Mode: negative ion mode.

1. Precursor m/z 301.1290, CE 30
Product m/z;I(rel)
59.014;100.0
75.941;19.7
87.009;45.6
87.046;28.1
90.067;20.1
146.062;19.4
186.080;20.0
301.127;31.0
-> Ion formula C14H21O7-; adduct and structure open. Confidence 0.98. Observed at 268 s.
Fragment ions: 59.014 C2H3O2-; 87.009 C3H3O3-; 87.046 C4H7O2-; 301.127 C14H21O7- precursor

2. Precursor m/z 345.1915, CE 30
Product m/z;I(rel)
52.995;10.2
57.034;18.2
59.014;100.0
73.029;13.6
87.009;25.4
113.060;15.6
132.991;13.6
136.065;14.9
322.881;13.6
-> Ion formula C17H29O7-; adduct and structure open. Confidence 0.98. Observed at 272 s.
Fragment ions: 57.034 C3H5O-; 59.014 C2H3O2-; 73.029 C3H5O2-; 87.009 C3H3O3-; 113.060 C6H9O2-

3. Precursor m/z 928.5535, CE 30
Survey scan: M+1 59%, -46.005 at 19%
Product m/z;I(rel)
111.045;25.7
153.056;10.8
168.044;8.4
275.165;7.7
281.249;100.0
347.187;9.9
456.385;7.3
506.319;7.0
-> No annotation. Observed at 278 s.

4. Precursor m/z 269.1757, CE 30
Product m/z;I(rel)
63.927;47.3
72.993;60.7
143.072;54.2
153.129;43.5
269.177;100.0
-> Ion formula C15H25O4-; adduct and structure open. Confidence 0.92. Observed at 286 s.
Fragment ions: 72.993 C2HO3-; 143.072 C7H11O3-; 153.129 C10H17O-; 269.177 C15H25O4- precursor

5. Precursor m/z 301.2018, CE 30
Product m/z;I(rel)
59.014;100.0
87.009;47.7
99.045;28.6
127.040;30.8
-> Ion formula C16H29O5-; adduct and structure open. Confidence 0.98. Observed at 265 s.
Fragment ions: 59.014 C2H3O2-; 87.009 C3H3O3-; 99.045 C5H7O2-; 127.040 C6H7O3-

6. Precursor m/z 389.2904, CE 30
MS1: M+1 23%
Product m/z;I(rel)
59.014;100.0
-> Ion formula C21H41O6-; adduct and structure open. Confidence 0.92. Observed at 258 s.
Fragment ions: 59.014 C2H3O2-

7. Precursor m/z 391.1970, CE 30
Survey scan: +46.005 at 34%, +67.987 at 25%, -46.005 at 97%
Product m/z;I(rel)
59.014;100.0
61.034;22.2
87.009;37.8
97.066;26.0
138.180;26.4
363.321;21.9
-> Ion formula C18H31O9-; adduct and structure open. Confidence 0.93. Observed at 273 s.
Fragment ions: 59.014 C2H3O2-; 87.009 C3H3O3-; 97.066 C6H9O-

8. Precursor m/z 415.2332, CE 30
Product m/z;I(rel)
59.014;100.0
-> Ion formula C21H35O8-; adduct and structure open. Confidence 0.97. Observed at 261 s.
Fragment ions: 59.014 C2H3O2-

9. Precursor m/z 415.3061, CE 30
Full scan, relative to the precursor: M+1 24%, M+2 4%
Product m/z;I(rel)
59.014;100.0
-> Ion formula C23H43O6-; adduct and structure open. Confidence 0.92. Observed at 264 s.
Fragment ions: 59.014 C2H3O2-

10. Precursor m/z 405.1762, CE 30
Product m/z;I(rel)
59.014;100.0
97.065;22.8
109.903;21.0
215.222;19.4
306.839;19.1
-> Ion formula C18H29O10-; adduct and structure open. Confidence 0.94. Observed at 258 s.
Fragment ions: 59.014 C2H3O2-; 97.065 C6H9O-

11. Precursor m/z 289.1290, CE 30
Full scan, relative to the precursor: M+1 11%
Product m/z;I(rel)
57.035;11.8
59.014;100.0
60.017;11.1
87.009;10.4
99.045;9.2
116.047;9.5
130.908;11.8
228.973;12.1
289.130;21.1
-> Ion formula probably C13H21O7-. Confidence 0.77. Observed at 259 s.
Fragment ions: 57.035 C3H5O-; 59.014 C2H3O2-; 87.009 C3H3O3-; 99.045 C5H7O2-; 289.130 C13H21O7- precursor

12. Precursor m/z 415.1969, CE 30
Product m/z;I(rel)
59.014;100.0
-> Ion formula C20H31O9-; adduct and structure open. Confidence 0.94. Observed at 263 s.
Fragment ions: 59.014 C2H3O2-

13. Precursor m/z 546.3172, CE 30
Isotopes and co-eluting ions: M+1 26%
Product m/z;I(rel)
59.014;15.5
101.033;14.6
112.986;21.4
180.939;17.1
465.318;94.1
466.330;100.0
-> No confident match or formula. Observed at 272 s.

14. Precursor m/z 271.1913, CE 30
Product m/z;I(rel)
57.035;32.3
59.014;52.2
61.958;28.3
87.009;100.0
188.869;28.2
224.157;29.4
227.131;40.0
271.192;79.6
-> Ion formula C15H27O4-; adduct and structure open. Confidence 1.00. Observed at 289 s.
Fragment ions: 57.035 C3H5O-; 59.014 C2H3O2-; 87.009 C3H3O3-; 271.192 C15H27O4- precursor

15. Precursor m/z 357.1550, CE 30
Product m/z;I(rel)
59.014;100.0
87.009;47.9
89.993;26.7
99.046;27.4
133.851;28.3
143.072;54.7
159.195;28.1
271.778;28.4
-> Ion formula C17H25O8-; adduct and structure open. Confidence 0.96. Observed at 259 s.
Fragment ions: 59.014 C2H3O2-; 87.009 C3H3O3-; 99.046 C5H7O2-; 143.072 C7H11O3-

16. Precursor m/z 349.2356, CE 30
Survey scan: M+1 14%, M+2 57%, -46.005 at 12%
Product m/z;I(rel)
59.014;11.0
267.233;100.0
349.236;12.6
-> Ion formula C19H34NaO4-; adduct and structure open. Another ion of the same compound would help confirm this. Confidence 0.93. Observed at 274 s.
Fragment ions: 59.014 C2H3O2-; 267.233 C17H31O2-; 349.236 C19H34NaO4- precursor

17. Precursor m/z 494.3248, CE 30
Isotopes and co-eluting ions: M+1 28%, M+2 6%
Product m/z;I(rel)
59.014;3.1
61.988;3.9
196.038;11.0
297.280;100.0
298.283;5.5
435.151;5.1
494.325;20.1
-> [M-H]- of LPE 19:0, C24H50NO7P (rule-based lipid annotation). The spectrum gives chain length, not branching or attachment site. Observed at 276 s.
Fragment ions: 196.038 C5H11NO5P-; 297.280 C19H37O2-; 494.325 C24H49NO7P- precursor

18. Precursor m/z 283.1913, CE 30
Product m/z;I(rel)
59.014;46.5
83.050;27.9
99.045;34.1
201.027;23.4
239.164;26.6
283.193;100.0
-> Ion formula C16H27O4-; adduct and structure open. Confidence 0.95. Observed at 284 s.
Fragment ions: 59.014 C2H3O2-; 83.050 C5H7O-; 99.045 C5H7O2-; 239.164 C14H23O3-; 283.193 C16H27O4- precursor

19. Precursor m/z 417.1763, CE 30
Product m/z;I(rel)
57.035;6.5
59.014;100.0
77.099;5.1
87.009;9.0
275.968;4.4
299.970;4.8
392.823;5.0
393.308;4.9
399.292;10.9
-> Ion formula C19H29O10-; adduct and structure open. Confidence 0.98. Observed at 288 s.
Fragment ions: 57.035 C3H5O-; 59.014 C2H3O2-; 87.009 C3H3O3-

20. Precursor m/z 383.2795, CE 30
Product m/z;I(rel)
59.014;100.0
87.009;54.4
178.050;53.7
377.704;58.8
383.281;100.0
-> Ion formula C22H39O5-; adduct and structure open. Confidence 0.94. Observed at 276 s.
Fragment ions: 59.014 C2H3O2-; 87.009 C3H3O3-; 383.281 C22H39O5- precursor

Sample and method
Species: Caenorhabditis elegans
Instrument: Thermo Orbitrap ID-X Tribrid
Method: negative mode lipidomics, C18
Time: day 1 adult
Material: whole worms (day 1 adults)
Genotype: wild type
Medium: NGM plates with OP50, 51 mM NaCl
This injection: sample source: C.Elegans tissue
Study: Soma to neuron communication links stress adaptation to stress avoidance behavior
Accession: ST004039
